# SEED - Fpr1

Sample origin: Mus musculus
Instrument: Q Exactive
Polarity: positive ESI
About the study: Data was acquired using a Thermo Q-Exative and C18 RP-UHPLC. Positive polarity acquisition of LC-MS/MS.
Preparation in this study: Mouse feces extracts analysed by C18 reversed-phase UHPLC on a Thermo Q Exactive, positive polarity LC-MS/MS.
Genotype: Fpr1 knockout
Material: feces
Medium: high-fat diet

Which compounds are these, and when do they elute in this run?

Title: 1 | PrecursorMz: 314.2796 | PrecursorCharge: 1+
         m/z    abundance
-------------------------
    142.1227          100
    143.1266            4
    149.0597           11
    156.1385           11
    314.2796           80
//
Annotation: Formula C17H35N3O2 ([M+H]+), rings plus double bonds: 2. No structure assigned. Eluted at 3.0 min.
Peaks: m/z 142.1227 C8H16NO+ | m/z 149.0597 C9H9O2+ | m/z 156.1385 C9H18NO+ | m/z 314.2796 precursor

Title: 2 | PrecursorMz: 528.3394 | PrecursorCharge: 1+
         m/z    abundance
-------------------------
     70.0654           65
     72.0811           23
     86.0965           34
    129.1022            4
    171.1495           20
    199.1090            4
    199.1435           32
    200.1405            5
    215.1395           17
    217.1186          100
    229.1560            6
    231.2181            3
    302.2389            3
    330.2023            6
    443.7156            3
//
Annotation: Likely formula C25H45N5O7 ([M+H]+, ion C25H46N5O7+). Class: Polypeptides. Confidence 0.98. Eluted at 2.8 min.
Peaks: m/z 70.0654 C4H8N+ | m/z 72.0811 C4H10N+ | m/z 86.0965 C5H12N+ | m/z 171.1495 C9H19N2O+ | m/z 199.1435 C10H19N2O2+ | m/z 215.1395 C10H19N2O3+ | m/z 217.1186 C9H17N2O4+ | m/z 330.2023 C15H28N3O5+

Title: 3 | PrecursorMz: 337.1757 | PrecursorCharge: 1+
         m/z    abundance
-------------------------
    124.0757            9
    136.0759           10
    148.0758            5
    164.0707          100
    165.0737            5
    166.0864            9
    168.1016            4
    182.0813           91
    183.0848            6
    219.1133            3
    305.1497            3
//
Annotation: Likely formula C17H24N2O5 ([M+H]+, ion C17H25N2O5+). Confidence 0.78. Eluted at 3.2 min.
Peaks: m/z 124.0757 C7H10NO+ | m/z 136.0759 C8H10NO+ | m/z 148.0758 C9H10NO+ | m/z 164.0707 C9H10NO2+ | m/z 166.0864 C9H12NO2+ | m/z 182.0813 C9H12NO3+

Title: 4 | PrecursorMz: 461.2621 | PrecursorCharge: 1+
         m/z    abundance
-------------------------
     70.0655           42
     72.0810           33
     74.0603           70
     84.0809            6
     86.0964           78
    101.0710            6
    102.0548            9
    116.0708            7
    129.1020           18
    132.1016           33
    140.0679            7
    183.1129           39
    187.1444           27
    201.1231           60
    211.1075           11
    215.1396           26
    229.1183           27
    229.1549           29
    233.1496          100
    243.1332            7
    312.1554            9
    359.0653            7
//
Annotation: Likely formula C20H36N4O8 ([M+H]+, ion C20H37N4O8+). Confidence 0.98. Eluted at 2.5 min.
Peaks: m/z 70.0655 C4H8N+ | m/z 72.0810 C4H10N+ | m/z 74.0603 C3H8NO+ | m/z 84.0809 C5H10N+ | m/z 86.0964 C5H12N+ | m/z 101.0710 C4H9N2O+ | m/z 102.0548 C4H8NO2+ | m/z 116.0708 C5H10NO2+ | m/z 129.1020 C6H13N2O+ | m/z 132.1016 C6H14NO2+ | m/z 183.1129 C9H15N2O2+ | m/z 187.1444 C9H19N2O2+ | m/z 201.1231 C9H17N2O3+ | m/z 211.1075 C10H15N2O3+ | m/z 215.1396 C10H19N2O3+ | m/z 229.1183 C10H17N2O4+ | m/z 229.1549 C11H21N2O3+ | m/z 233.1496 C10H21N2O4+ | m/z 243.1332 C11H19N2O4+ | m/z 312.1554 C14H22N3O5+
Possible structures for C20H36N4O8 [M+H]+ (probability): 0.08 CC(C)CC(NC(=O)C(NC(=O)C(NC(=O)C(N)CCC(=O)O)C(C)C)C(C)O)C(=O)O (in silico) | 0.03 CCC(C)C(NC(=O)C(NC(=O)C(NC(=O)C(N)CCC(=O)O)C(C)C)C(C)O)C(=O)O (in silico) | 0.89 something else

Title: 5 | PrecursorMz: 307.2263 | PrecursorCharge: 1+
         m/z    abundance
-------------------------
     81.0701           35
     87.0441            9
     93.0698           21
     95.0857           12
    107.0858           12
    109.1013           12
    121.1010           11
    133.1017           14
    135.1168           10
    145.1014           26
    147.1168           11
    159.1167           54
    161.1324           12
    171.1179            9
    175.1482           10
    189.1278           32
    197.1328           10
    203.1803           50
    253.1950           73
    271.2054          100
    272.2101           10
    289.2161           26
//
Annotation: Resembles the [M+H-H2O]+ spectrum of aphidicolin (CC1(CO)C(O)CCC2(C)C1CCC1CC3CC12CCC3(O)CO, m/z 321.2424); the precursor differs by -CH2. That gives C19H31O3+. The formula is firmer than the structure. Eluted at 3.0 min.
Peaks: m/z 81.0701 C6H9+ | m/z 93.0698 C7H9+ | m/z 95.0857 C7H11+ | m/z 107.0858 C8H11+ | m/z 109.1013 C8H13+ | m/z 121.1010 C9H13+ | m/z 133.1017 C10H13+ | m/z 135.1168 C10H15+ | m/z 145.1014 C11H13+ | m/z 147.1168 C11H15+ | m/z 159.1167 C12H15+ | m/z 161.1324 C12H17+ | m/z 175.1482 C13H19+ | m/z 189.1278 C13H17O+ | m/z 253.1950 C19H25+ (3 H2O lost) | m/z 271.2054 C19H27O+ (2 H2O lost) | m/z 289.2161 C19H29O2+ (H2O lost)

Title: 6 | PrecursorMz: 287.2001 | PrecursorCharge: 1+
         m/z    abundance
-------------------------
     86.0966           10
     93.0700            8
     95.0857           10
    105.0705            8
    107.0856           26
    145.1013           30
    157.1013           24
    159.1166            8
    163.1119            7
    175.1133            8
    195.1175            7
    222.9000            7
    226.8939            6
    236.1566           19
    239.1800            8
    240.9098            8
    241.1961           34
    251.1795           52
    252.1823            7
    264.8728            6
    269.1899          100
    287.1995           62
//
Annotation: Level 4: C19H27O2+. Eluted at 2.7 min.
Peaks: m/z 93.0700 C7H9+ | m/z 95.0857 C7H11+ | m/z 105.0705 C8H9+ | m/z 107.0856 C8H11+ | m/z 145.1013 C11H13+ | m/z 157.1013 C12H13+ | m/z 159.1166 C12H15+ | m/z 163.1119 C11H15O+ | m/z 236.1566 C18H20+• | m/z 239.1800 C18H23+ (CH4O2 lost) | m/z 241.1961 C18H25+ (CH2O2 lost) | m/z 251.1795 C19H23+ (2 H2O lost) | m/z 269.1899 C19H25O+ (H2O lost) | m/z 287.1995 precursor

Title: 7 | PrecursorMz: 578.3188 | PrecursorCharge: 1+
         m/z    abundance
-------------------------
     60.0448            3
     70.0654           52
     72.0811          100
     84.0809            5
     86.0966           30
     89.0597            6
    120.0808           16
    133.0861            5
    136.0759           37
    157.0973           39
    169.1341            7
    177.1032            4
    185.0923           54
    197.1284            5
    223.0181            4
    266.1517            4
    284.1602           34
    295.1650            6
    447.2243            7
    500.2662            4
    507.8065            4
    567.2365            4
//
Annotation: Likely formula C28H43N5O8 ([M+H]+, ion C28H44N5O8+). Class: Polypeptides. Confidence 0.97. Eluted at 3.0 min.
Peaks: m/z 70.0654 C4H8N+ | m/z 72.0811 C4H10N+ | m/z 84.0809 C5H10N+ | m/z 86.0966 C5H12N+ | m/z 120.0808 C8H10N+ | m/z 136.0759 C8H10NO+ | m/z 157.0973 C7H13N2O2+ | m/z 169.1341 C9H17N2O+ | m/z 177.1032 C10H13N2O+ | m/z 185.0923 C8H13N2O3+ | m/z 197.1284 C10H17N2O2+ | m/z 284.1602 C13H22N3O4+ | m/z 295.1650 C15H23N2O4+ | m/z 447.2243 C22H31N4O6+

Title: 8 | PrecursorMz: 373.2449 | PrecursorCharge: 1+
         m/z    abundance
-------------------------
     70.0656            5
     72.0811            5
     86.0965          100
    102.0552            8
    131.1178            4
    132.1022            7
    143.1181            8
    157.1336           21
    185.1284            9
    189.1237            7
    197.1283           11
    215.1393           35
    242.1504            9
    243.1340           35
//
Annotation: Likely formula C17H32N4O5 ([M+H]+, ion C17H33N4O5+). Class: Polypeptides. Confidence 0.97. Eluted at 2.8 min.
Peaks: m/z 70.0656 C4H8N+ | m/z 72.0811 C4H10N+ | m/z 86.0965 C5H12N+ | m/z 102.0552 C4H8NO2+ | m/z 132.1022 C6H14NO2+ | m/z 143.1181 C7H15N2O+ | m/z 157.1336 C8H17N2O+ | m/z 185.1284 C9H17N2O2+ | m/z 189.1237 C8H17N2O3+ | m/z 197.1283 C10H17N2O2+ | m/z 215.1393 C10H19N2O3+ | m/z 242.1504 C11H20N3O3+ | m/z 243.1340 C11H19N2O4+

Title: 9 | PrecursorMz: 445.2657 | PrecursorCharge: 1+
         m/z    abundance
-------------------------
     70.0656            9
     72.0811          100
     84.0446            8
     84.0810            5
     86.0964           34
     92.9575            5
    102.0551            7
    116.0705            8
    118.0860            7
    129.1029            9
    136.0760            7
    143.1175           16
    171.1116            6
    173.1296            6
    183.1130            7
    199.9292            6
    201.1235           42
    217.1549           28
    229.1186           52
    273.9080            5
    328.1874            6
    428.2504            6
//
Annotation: Likely formula C20H36N4O7 ([M+H]+, ion C20H37N4O7+). Confidence 0.98. Eluted at 2.3 min.
Peaks: m/z 70.0656 C4H8N+ | m/z 72.0811 C4H10N+ | m/z 84.0446 C4H6NO+ | m/z 84.0810 C5H10N+ | m/z 86.0964 C5H12N+ | m/z 102.0551 C4H8NO2+ | m/z 116.0705 C5H10NO2+ | m/z 118.0860 C5H12NO2+ | m/z 129.1029 C6H13N2O+ | m/z 136.0760 C8H10NO+ | m/z 143.1175 C7H15N2O+ | m/z 183.1130 C9H15N2O2+ | m/z 201.1235 C9H17N2O3+ | m/z 217.1549 C10H21N2O3+ | m/z 229.1186 C10H17N2O4+ | m/z 328.1874 C15H26N3O5+
Possible structures for C20H36N4O7 [M+H]+ (probability): 0.09 CC(C)C(N)C(=O)NC(CCC(=O)O)C(=O)NC(C(=O)NC(C(=O)O)C(C)C)C(C)C (in silico) | 0.03 CC(C)C(NC(=O)C(NC(=O)C(NC(=O)C(N)CCC(=O)O)C(C)C)C(C)C)C(=O)O (in silico) | 0.88 something else

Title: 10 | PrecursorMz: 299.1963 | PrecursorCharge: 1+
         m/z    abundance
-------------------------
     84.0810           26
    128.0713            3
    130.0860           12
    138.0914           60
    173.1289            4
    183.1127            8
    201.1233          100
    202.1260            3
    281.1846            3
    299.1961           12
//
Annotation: Best ion formula, uncertain: C15H27N2O4+. Class: Carboxylic acids and derivatives. Confidence 0.79. Eluted at 3.2 min.
Peaks: m/z 84.0810 C5H10N+ | m/z 130.0860 C6H12NO2+ | m/z 138.0914 C8H12NO+ | m/z 183.1127 C9H15N2O2+ | m/z 201.1233 C9H17N2O3+ (C6H10O lost) | m/z 299.1961 precursor

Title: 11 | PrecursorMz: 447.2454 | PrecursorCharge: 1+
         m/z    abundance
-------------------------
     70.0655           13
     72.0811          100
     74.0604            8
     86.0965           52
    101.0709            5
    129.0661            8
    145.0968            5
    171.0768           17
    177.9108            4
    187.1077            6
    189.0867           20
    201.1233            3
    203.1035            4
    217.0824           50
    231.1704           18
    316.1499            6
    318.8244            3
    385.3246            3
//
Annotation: Likely formula C19H34N4O8 ([M+H]+, ion C19H35N4O8+). Confidence 0.98. Eluted at 2.4 min.
Peaks: m/z 70.0655 C4H8N+ | m/z 72.0811 C4H10N+ | m/z 74.0604 C3H8NO+ | m/z 86.0965 C5H12N+ | m/z 101.0709 C4H9N2O+ | m/z 129.0661 C5H9N2O2+ | m/z 145.0968 C6H13N2O2+ | m/z 171.0768 C7H11N2O3+ | m/z 187.1077 C8H15N2O3+ | m/z 189.0867 C7H13N2O4+ | m/z 203.1035 C8H15N2O4+ | m/z 217.0824 C8H13N2O5+ | m/z 231.1704 C11H23N2O3+ | m/z 316.1499 C13H22N3O6+

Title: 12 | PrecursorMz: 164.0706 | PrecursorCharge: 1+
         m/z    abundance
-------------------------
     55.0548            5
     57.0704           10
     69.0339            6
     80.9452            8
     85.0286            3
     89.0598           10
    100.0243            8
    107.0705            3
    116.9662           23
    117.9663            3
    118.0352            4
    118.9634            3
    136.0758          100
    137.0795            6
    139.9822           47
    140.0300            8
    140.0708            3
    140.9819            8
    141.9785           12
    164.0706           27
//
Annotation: Composition C9H10NO2+; not identified further. Another ion of the same compound would help confirm this. Confidence 0.94. Eluted at 3.1 min.
Peaks: m/z 55.0548 C4H7+ | m/z 69.0339 C4H5O+ (C5H5NO lost) | m/z 136.0758 C8H10NO+ (CO lost) | m/z 164.0706 precursor
